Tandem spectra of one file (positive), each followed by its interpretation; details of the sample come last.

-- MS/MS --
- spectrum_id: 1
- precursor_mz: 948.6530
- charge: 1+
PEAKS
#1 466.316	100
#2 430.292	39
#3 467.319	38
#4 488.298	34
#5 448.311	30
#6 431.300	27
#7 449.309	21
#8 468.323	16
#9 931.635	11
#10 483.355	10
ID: Ion formula C52H90N3O12+; adduct and structure open. This ion alone may not settle the call. RT 302 s.
Assigned peaks: m/z 431.300 C23H43O7+ | m/z 449.309 C23H45O8+ | m/z 466.316 C26H44NO6+ | m/z 483.355 C30H47N2O3+

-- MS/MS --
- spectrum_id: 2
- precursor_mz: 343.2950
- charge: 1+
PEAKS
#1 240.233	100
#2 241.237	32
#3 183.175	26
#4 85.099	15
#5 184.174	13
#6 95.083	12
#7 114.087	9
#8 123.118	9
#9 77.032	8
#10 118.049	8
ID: Ion formula C19H39N2O3+; adduct and structure open. RT 330 s.
Assigned peaks: m/z 118.049 C4H8NO3+ | m/z 123.118 C9H15+ | m/z 183.175 C12H23O+ | m/z 240.233 C15H30NO+

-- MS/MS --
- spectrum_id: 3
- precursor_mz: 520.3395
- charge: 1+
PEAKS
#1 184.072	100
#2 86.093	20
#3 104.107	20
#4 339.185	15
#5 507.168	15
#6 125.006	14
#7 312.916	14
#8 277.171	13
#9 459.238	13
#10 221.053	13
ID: Lipid: LPC 18:2 (C26H50NO7P, [M+H]+). RT 380 s.
Assigned peaks: m/z 104.107 C5H14NO+

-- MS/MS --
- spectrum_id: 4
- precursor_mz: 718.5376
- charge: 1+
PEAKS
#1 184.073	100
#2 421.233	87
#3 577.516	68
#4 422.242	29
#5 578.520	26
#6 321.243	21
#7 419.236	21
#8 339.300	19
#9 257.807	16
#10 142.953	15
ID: Ion formula C39H77NO8P+; adduct and structure open. RT 431 s.
Assigned peaks: m/z 142.953 C4O4P+ | m/z 321.243 C20H33O3+ | m/z 421.233 C20H38O7P+ | m/z 577.516 C37H69O4+

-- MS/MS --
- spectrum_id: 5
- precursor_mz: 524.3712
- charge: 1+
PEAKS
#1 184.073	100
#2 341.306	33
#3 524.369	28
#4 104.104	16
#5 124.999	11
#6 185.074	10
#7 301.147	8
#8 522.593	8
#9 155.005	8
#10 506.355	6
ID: Ion formula C26H55NO7P+; adduct and structure open. Class: Glycerophospholipids. RT 434 s.
Assigned peaks: m/z 124.999 C2H6O4P+ | m/z 341.306 C21H41O3+ | m/z 524.369 C26H55NO7P+ precursor

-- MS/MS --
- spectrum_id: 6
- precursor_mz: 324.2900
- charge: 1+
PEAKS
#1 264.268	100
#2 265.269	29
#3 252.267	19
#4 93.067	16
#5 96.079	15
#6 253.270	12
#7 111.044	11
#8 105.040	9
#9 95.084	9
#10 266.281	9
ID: Ion formula C20H38NO2+; adduct and structure open. RT 446 s.
Assigned peaks: m/z 111.044 C6H7O2+ | m/z 252.267 C17H34N+ loss of C3H4O2 | m/z 264.268 C18H34N+ loss of C2H4O2

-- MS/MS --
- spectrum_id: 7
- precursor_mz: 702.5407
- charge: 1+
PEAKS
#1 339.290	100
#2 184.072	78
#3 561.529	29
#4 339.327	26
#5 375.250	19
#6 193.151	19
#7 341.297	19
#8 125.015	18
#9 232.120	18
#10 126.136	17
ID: Ion formula probably C39H77NO7P+. RT 457 s.
Assigned peaks: m/z 339.290 C21H39O3+ | m/z 339.327 C22H43O2+ | m/z 375.250 C23H35O4+

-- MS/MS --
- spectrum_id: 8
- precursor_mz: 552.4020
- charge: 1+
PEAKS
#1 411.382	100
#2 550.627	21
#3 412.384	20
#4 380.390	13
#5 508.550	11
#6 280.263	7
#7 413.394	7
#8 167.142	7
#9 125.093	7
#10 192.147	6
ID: lysophosphatidylethanolamine; LPE 23:0; C28H58NO7P; [M+H]+. Branching and the place of the chain on the backbone are not determined. RT 560 s.
Assigned peaks: m/z 280.263 C18H34NO+ | m/z 380.390 C25H50NO+ | m/z 411.382 C26H51O3+

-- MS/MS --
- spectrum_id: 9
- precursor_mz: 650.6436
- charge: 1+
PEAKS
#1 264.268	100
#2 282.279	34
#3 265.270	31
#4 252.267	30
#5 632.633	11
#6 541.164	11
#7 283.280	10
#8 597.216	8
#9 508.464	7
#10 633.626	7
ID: ceramide; Cer 18:1;O2/24:0; C42H83NO3; [M+H]+. Double-bond positions are not determined. RT 560 s.
Assigned peaks: m/z 252.267 C17H34N+ | m/z 264.268 C18H34N+ | m/z 282.279 C18H36NO+ | m/z 632.633 C42H82NO2+ loss of H2O

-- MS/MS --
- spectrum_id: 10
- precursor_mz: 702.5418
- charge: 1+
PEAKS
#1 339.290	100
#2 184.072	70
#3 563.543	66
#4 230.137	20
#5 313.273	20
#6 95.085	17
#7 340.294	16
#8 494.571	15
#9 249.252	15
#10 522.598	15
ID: Ion formula probably C39H77NO7P+. RT 597 s.
Assigned peaks: m/z 95.085 C7H11+ | m/z 230.137 C11H20NO4+ | m/z 313.273 C19H37O3+ | m/z 339.290 C21H39O3+ | m/z 522.598 C36H76N+ | m/z 563.543 C37H71O3+

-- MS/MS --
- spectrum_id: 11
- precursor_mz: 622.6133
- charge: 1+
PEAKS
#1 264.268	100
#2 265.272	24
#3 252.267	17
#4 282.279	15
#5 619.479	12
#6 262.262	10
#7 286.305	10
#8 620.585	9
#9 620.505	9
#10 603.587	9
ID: Head-group and chain ions give ceramide: Cer 18:1;O2/22:0, C40H79NO3, [M+H]+. RT 601 s.
Assigned peaks: m/z 252.267 C17H34N+ | m/z 264.268 C18H34N+ | m/z 282.279 C18H36NO+

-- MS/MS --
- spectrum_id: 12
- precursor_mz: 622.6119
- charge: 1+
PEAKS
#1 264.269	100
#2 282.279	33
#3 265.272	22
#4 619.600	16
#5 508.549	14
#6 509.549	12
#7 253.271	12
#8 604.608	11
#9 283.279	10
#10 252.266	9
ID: Level 3: Cer 18:1;O2/22:0 | C40H79NO3 | [M+H]+. RT 634 s.
Assigned peaks: m/z 264.269 C18H34N+ | m/z 282.279 C18H36NO+

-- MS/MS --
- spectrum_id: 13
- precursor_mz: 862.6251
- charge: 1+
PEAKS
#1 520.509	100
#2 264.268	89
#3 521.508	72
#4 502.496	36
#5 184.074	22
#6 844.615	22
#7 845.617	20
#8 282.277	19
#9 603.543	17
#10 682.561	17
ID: Ion C46H88NO13+, likely [M+H]+ of C46H87NO13; structure open. Class: Sphingolipids. RT 635 s.
Assigned peaks: m/z 264.268 C18H34N+ | m/z 502.496 C34H64NO+ | m/z 520.509 C34H66NO2+ | m/z 682.561 C40H76NO7+ | m/z 844.615 C46H86NO12+ loss of H2O | m/z 845.617 C46H87NO12+•

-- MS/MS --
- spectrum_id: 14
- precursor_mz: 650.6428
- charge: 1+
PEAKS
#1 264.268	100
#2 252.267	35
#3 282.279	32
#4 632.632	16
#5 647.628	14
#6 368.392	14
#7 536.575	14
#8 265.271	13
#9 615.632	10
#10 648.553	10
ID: Fragments are those of a ceramide. Mass fits Cer 18:1;O2/24:0, C42H83NO3, as [M+H]+. Double-bond positions are not determined. RT 656 s.
Assigned peaks: m/z 252.267 C17H34N+ | m/z 264.268 C18H34N+ | m/z 282.279 C18H36NO+ | m/z 536.575 C36H74NO+ | m/z 632.632 C42H82NO2+ loss of H2O

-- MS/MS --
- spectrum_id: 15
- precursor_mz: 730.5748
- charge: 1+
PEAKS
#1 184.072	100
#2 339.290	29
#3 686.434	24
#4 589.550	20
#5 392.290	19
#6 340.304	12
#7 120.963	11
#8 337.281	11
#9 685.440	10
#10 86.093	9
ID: Ion formula C41H81NO7P+; adduct and structure open. RT 678 s.
Assigned peaks: m/z 339.290 C21H39O3+ | m/z 392.290 C20H43NO4P+

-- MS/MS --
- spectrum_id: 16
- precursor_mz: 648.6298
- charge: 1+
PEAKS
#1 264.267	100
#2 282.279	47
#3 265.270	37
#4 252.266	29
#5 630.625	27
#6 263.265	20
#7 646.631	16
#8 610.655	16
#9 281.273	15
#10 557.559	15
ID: Fragments are those of a ceramide. Mass fits Cer 18:1;O2/24:1, C42H81NO3, as [M+H]+. RT 679 s.
Assigned peaks: m/z 264.267 C18H34N+ | m/z 282.279 C18H36NO+

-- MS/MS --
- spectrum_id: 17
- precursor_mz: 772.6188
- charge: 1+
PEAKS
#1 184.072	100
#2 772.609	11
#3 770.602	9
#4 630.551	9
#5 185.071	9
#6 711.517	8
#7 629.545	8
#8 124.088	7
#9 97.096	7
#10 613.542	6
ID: ether phosphatidylcholine; PC O-36:2; C44H86NO7P; [M+H]+. Only the total of carbons and double bonds is known. RT 699 s.

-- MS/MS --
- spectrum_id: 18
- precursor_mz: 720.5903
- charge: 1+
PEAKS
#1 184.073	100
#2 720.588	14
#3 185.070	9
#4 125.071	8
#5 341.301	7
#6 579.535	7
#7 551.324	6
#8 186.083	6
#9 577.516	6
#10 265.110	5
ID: ether phosphatidylcholine; PC O-32:0; C40H82NO7P; [M+H]+. RT 725 s.
Assigned peaks: m/z 577.516 C37H69O4+ | m/z 579.535 C37H71O4+ | m/z 720.588 C40H83NO7P+ precursor

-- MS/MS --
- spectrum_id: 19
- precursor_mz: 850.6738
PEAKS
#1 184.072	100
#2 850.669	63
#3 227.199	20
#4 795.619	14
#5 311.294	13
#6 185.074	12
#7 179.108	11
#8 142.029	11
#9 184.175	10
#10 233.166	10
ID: Unknown. RT 732 s.

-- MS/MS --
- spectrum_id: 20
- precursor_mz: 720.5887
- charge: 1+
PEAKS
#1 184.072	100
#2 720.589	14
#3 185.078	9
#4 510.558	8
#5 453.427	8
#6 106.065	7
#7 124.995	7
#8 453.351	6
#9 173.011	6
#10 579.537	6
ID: Lipid: PC O-32:0 (C40H82NO7P, [M+H]+). RT 756 s.
Assigned peaks: m/z 106.065 C7H8N+ | m/z 453.427 C29H57O3+ | m/z 510.558 C34H72NO+ | m/z 579.537 C37H71O4+ | m/z 720.589 C40H83NO7P+ precursor

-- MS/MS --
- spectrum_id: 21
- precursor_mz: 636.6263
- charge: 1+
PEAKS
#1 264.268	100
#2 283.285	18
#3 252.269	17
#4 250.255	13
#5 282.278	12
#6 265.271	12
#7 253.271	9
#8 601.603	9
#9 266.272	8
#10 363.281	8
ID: Cer 18:1;O2/23:0, C41H81NO3, [M+H]+; ceramide by its class-specific fragments. RT 760 s.
Assigned peaks: m/z 252.269 C17H34N+ | m/z 264.268 C18H34N+ | m/z 282.278 C18H36NO+

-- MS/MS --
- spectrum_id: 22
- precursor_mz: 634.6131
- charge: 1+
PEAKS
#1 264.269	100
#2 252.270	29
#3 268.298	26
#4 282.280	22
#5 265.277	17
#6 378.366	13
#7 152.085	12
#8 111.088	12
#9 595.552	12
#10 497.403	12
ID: ceramide; Cer 18:1;O2/23:1; C41H79NO3; [M+H]+. Double-bond positions are not determined. RT 777 s.
Assigned peaks: m/z 264.269 C18H34N+ | m/z 268.298 C18H38N+ | m/z 282.280 C18H36NO+

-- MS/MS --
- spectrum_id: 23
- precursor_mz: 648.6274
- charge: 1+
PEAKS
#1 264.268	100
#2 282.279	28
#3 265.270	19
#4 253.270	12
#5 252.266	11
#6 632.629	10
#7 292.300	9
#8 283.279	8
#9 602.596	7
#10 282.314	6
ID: Cer 18:1;O2/24:1, C42H81NO3, [M+H]+; ceramide by its class-specific fragments. Double-bond positions are not determined. RT 777 s.
Assigned peaks: m/z 264.268 C18H34N+ | m/z 282.279 C18H36NO+ | m/z 282.314 C19H40N+ | m/z 292.300 C20H38N+

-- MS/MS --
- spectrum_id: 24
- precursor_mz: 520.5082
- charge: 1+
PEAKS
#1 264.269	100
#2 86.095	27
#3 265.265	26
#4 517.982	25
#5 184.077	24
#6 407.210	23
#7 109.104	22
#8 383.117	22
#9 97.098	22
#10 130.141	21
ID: ceramide; Cer 18:1;O2/16:0; C34H67NO3; [M+H-H2O]+. Double-bond positions are not determined. RT 800 s.
Assigned peaks: m/z 264.269 C18H34N+

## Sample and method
Study organism: Pseudomonas aeruginosa group
Mass spectrometer: maXis
Study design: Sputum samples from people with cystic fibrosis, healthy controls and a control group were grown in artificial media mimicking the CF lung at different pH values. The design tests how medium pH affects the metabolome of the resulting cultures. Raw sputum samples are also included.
Health: cystic fibrosis
Setting: pH 5
Material: sputum culture in artificial CF medium
Dataset: WinCF pH Experiments
Accession: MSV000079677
